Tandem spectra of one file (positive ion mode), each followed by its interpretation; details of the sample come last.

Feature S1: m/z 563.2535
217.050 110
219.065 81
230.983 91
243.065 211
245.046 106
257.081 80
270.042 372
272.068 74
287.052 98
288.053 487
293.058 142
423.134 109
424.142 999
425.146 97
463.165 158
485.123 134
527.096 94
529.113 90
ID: Unassigned. tR 5.9 min.

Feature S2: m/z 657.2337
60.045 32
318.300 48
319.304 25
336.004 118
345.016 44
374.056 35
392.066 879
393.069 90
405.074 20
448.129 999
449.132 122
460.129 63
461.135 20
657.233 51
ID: Unassigned. tR 5.9 min.

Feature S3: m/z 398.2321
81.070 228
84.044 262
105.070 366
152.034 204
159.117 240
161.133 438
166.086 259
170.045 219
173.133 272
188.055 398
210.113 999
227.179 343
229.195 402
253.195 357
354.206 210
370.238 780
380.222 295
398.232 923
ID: Likely formula C24H31NO4 ([M+H]+, ion C24H32NO4+). tR 5.9 min.
Peaks:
- m/z 398.232 C24H32NO4+ precursor
- m/z 380.222 C24H30NO3+
- m/z 370.238 C23H32NO3+
- m/z 354.206 C22H28NO3+
- m/z 253.195 C19H25+
- m/z 229.195 C17H25+
- m/z 227.179 C17H23+
- m/z 210.113 C11H16NO3+
- m/z 173.133 C13H17+
- m/z 170.045 C7H8NO4+
- m/z 166.086 C9H12NO2+
- m/z 161.133 C12H17+
- m/z 159.117 C12H15+
- m/z 152.034 C7H6NO3+
- m/z 105.070 C8H9+
- m/z 84.044 C4H6NO+
- m/z 81.070 C6H9+
Chance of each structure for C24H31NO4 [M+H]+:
- 10% Altercrasin E, CC=CC1C=C2C=CC3CC(C)CCC3C2(C)C(=O)C12C(=O)NC(C(C)O)C2=O
- 10% CC=CC=CC1C=CC2CC(C)C=CC2C1(C)C(O)=C1C(=O)NC(C(C)O)C1=O (in silico)
- 80% none of these

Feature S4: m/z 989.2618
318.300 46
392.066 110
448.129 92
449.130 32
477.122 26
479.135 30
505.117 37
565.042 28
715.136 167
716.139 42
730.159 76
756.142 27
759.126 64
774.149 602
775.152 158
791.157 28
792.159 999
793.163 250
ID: Unknown. tR 5.9 min.

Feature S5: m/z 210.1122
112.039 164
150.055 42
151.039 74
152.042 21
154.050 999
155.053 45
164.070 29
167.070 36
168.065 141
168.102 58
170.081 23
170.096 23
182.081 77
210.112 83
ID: The ion is C11H16NO3+. tR 6.0 min.
Peaks:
- m/z 210.112 C11H16NO3+ precursor
- m/z 182.081 C9H12NO3+
- m/z 168.102 C9H14NO2+
- m/z 168.065 C8H10NO3+
- m/z 154.050 C7H8NO3+
- m/z 151.039 C8H7O3+
- m/z 150.055 C8H8NO2+
- m/z 112.039 C5H6NO2+

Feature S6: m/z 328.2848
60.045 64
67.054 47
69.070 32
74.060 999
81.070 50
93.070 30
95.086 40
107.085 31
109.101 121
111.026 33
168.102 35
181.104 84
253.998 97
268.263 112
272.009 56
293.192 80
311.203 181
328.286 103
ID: The ion is C19H38NO3+. tR 6.0 min.
Peaks:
- m/z 328.286 C19H38NO3+ precursor
- m/z 268.263 C17H34NO+
- m/z 109.101 C8H13+
- m/z 81.070 C6H9+
- m/z 74.060 C3H8NO+
- m/z 67.054 C5H7+
- m/z 60.045 C2H6NO+

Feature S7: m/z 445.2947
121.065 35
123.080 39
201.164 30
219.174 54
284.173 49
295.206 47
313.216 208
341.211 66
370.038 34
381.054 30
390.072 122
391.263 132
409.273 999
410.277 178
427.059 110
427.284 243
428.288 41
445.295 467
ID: The ion is C27H41O5+. tR 6.0 min.
Peaks:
- m/z 445.295 C27H41O5+ precursor
- m/z 427.284 C27H39O4+
- m/z 409.273 C27H37O3+
- m/z 391.263 C27H35O2+
- m/z 341.211 C22H29O3+
- m/z 313.216 C21H29O2+
- m/z 295.206 C21H27O+
- m/z 219.174 C15H23O+

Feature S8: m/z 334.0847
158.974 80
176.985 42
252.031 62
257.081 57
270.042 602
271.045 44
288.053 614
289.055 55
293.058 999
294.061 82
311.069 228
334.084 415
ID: Unassigned. tR 6.0 min.

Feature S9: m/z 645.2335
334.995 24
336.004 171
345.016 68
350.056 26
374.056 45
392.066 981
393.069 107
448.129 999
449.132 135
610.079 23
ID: Unassigned. tR 6.0 min.

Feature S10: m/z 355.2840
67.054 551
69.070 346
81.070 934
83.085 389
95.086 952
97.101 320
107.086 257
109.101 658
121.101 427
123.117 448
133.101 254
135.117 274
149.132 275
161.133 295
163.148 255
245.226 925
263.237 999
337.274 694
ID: The ion is C21H39O4+. tR 6.0 min.
Peaks:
- m/z 337.274 C21H37O3+
- m/z 263.237 C18H31O+
- m/z 245.226 C18H29+
- m/z 163.148 C12H19+
- m/z 161.133 C12H17+
- m/z 149.132 C11H17+
- m/z 135.117 C10H15+
- m/z 133.101 C10H13+
- m/z 123.117 C9H15+
- m/z 121.101 C9H13+
- m/z 109.101 C8H13+
- m/z 107.086 C8H11+
- m/z 97.101 C7H13+
- m/z 95.086 C7H11+
- m/z 83.085 C6H11+
- m/z 81.070 C6H9+
- m/z 69.070 C5H9+
- m/z 67.054 C5H7+

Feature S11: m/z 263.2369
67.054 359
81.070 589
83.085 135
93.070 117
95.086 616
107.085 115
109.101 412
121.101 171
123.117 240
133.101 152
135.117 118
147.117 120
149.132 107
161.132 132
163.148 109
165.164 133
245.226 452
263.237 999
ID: The ion is C18H31O+. Likely class: Fatty Acyls. tR 6.0 min.
Peaks:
- m/z 263.237 C18H31O+ precursor
- m/z 245.226 C18H29+
- m/z 165.164 C12H21+
- m/z 163.148 C12H19+
- m/z 161.132 C12H17+
- m/z 149.132 C11H17+
- m/z 147.117 C11H15+
- m/z 135.117 C10H15+
- m/z 133.101 C10H13+
- m/z 123.117 C9H15+
- m/z 121.101 C9H13+
- m/z 109.101 C8H13+
- m/z 107.085 C8H11+
- m/z 95.086 C7H11+
- m/z 93.070 C7H9+
- m/z 83.085 C6H11+
- m/z 81.070 C6H9+
- m/z 67.054 C5H7+

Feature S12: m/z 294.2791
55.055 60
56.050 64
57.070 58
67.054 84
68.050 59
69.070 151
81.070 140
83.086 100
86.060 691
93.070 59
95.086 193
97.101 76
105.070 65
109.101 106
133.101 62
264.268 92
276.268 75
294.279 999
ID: The ion is C19H36NO+. tR 6.1 min.
Peaks:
- m/z 294.279 C19H36NO+ precursor
- m/z 276.268 C19H34N+
- m/z 264.268 C18H34N+
- m/z 133.101 C10H13+
- m/z 109.101 C8H13+
- m/z 105.070 C8H9+
- m/z 97.101 C7H13+
- m/z 95.086 C7H11+
- m/z 93.070 C7H9+
- m/z 86.060 C4H8NO+
- m/z 83.086 C6H11+
- m/z 81.070 C6H9+
- m/z 69.070 C5H9+
- m/z 68.050 C4H6N+
- m/z 67.054 C5H7+
- m/z 57.070 C4H9+
- m/z 56.050 C3H6N+
- m/z 55.055 C4H7+

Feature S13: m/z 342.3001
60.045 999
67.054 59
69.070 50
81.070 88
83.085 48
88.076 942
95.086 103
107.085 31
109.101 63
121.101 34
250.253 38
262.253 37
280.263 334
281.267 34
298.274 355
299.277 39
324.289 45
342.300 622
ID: Ion formula probably C20H40NO3+. tR 6.1 min.
Peaks:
- m/z 342.300 C20H40NO3+ precursor
- m/z 324.289 C20H38NO2+
- m/z 298.274 C18H36NO2+
- m/z 280.263 C18H34NO+
- m/z 109.101 C8H13+
- m/z 95.086 C7H11+
- m/z 88.076 C4H10NO+
- m/z 83.085 C6H11+
- m/z 81.070 C6H9+
- m/z 69.070 C5H9+
- m/z 67.054 C5H7+
- m/z 60.045 C2H6NO+

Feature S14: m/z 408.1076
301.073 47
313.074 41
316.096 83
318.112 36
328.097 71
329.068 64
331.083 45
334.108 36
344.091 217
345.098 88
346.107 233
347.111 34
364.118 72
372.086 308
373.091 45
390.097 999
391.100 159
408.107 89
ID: Likely formula C22H17NO7 ([M+H]+, ion C22H18NO7+). tR 6.1 min.
Peaks:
- m/z 408.107 C22H18NO7+ precursor
- m/z 390.097 C22H16NO6+
- m/z 372.086 C22H14NO5+
- m/z 364.118 C21H18NO5+
- m/z 346.107 C21H16NO4+
- m/z 344.091 C21H14NO4+
- m/z 328.097 C21H14NO3+
- m/z 316.096 C20H14NO3+

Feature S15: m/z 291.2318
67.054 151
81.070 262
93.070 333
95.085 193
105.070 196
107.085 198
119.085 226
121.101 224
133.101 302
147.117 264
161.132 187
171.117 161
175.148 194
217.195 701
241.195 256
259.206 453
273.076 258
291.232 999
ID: The ion is C19H31O2+. tR 6.1 min.
Peaks:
- m/z 291.232 C19H31O2+ precursor
- m/z 259.206 C18H27O+
- m/z 241.195 C18H25+
- m/z 217.195 C16H25+
- m/z 175.148 C13H19+
- m/z 161.132 C12H17+
- m/z 147.117 C11H15+
- m/z 133.101 C10H13+
- m/z 121.101 C9H13+
- m/z 119.085 C9H11+
- m/z 107.085 C8H11+
- m/z 105.070 C8H9+
- m/z 95.085 C7H11+
- m/z 93.070 C7H9+
- m/z 81.070 C6H9+
- m/z 67.054 C5H7+

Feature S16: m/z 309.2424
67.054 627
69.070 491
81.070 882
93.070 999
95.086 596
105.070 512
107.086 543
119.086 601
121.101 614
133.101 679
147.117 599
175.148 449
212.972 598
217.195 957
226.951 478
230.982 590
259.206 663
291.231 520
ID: The ion is C19H33O3+. tR 6.1 min.
Peaks:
- m/z 291.231 C19H31O2+
- m/z 259.206 C18H27O+
- m/z 217.195 C16H25+
- m/z 175.148 C13H19+
- m/z 147.117 C11H15+
- m/z 133.101 C10H13+
- m/z 121.101 C9H13+
- m/z 119.086 C9H11+
- m/z 107.086 C8H11+
- m/z 105.070 C8H9+
- m/z 95.086 C7H11+
- m/z 93.070 C7H9+
- m/z 81.070 C6H9+
- m/z 69.070 C5H9+
- m/z 67.054 C5H7+

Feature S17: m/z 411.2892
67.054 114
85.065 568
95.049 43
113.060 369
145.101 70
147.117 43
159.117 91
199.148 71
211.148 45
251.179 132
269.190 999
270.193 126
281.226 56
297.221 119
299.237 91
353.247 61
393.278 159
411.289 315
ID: The ion is C27H39O3+. Likely class: Steroids and steroid derivatives. tR 6.1 min.
Peaks:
- m/z 411.289 C27H39O3+ precursor
- m/z 393.278 C27H37O2+
- m/z 353.247 C24H33O2+
- m/z 299.237 C21H31O+
- m/z 297.221 C21H29O+
- m/z 281.226 C21H29+
- m/z 269.190 C19H25O+
- m/z 251.179 C19H23+
- m/z 211.148 C16H19+
- m/z 199.148 C15H19+
- m/z 159.117 C12H15+
- m/z 147.117 C11H15+
- m/z 145.101 C11H13+
- m/z 113.060 C6H9O2+
- m/z 95.049 C6H7O+
- m/z 85.065 C5H9O+
- m/z 67.054 C5H7+

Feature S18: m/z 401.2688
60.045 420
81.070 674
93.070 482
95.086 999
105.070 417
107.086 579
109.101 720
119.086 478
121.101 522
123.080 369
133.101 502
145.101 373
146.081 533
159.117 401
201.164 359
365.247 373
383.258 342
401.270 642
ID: The ion is C25H37O4+. tR 6.1 min.
Peaks:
- m/z 401.270 C25H37O4+ precursor
- m/z 383.258 C25H35O3+
- m/z 365.247 C25H33O2+
- m/z 201.164 C15H21+
- m/z 159.117 C12H15+
- m/z 145.101 C11H13+
- m/z 133.101 C10H13+
- m/z 123.080 C8H11O+
- m/z 121.101 C9H13+
- m/z 119.086 C9H11+
- m/z 109.101 C8H13+
- m/z 107.086 C8H11+
- m/z 105.070 C8H9+
- m/z 95.086 C7H11+
- m/z 93.070 C7H9+
- m/z 81.070 C6H9+

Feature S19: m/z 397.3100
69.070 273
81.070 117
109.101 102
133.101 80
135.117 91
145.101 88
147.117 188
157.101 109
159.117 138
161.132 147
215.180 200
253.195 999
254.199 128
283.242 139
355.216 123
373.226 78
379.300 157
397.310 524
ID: The ion is C27H41O2+. tR 6.2 min.
Peaks:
- m/z 397.310 C27H41O2+ precursor
- m/z 379.300 C27H39O+
- m/z 283.242 C21H31+
- m/z 253.195 C19H25+
- m/z 215.180 C16H23+
- m/z 161.132 C12H17+
- m/z 159.117 C12H15+
- m/z 157.101 C12H13+
- m/z 147.117 C11H15+
- m/z 145.101 C11H13+
- m/z 135.117 C10H15+
- m/z 133.101 C10H13+
- m/z 109.101 C8H13+
- m/z 81.070 C6H9+
- m/z 69.070 C5H9+

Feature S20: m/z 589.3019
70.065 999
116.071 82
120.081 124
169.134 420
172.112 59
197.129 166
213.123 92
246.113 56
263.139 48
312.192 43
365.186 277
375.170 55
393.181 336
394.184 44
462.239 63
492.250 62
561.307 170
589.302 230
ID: Likely formula C33H40N4O6 ([M+H]+, ion C33H41N4O6+). Likely class: Peptidomimetics. tR 6.2 min.
Peaks:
- m/z 589.302 C33H41N4O6+ precursor
- m/z 561.307 C32H41N4O5+
- m/z 492.250 C28H34N3O5+
- m/z 462.239 C27H32N3O4+
- m/z 393.181 C23H25N2O4+
- m/z 375.170 C23H23N2O3+
- m/z 365.186 C22H25N2O3+
- m/z 312.192 C15H26N3O4+
- m/z 263.139 C14H19N2O3+
- m/z 246.113 C14H16NO3+
- m/z 213.123 C10H17N2O3+
- m/z 197.129 C10H17N2O2+
- m/z 172.112 C12H14N+
- m/z 169.134 C9H17N2O+
- m/z 120.081 C8H10N+
- m/z 116.071 C5H10NO2+
- m/z 70.065 C4H8N+
Chance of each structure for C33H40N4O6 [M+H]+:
- 21% CC(C)C1NC(=O)C2CCCN2C(=O)C(Cc2ccccc2)NC(=O)C(Cc2ccccc2)OC(=O)C2CCCN2C1=O (in silico)
- 79% none of these

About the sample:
Organism: Alternaria
Mass spectrometer: Q Exactive
Material: fungal culture extract
Method: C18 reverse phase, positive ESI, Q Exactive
Extract: ethyl acetate
Time: 3 weeks
Study: Chemical and Genetic Fungal Diversity
Repository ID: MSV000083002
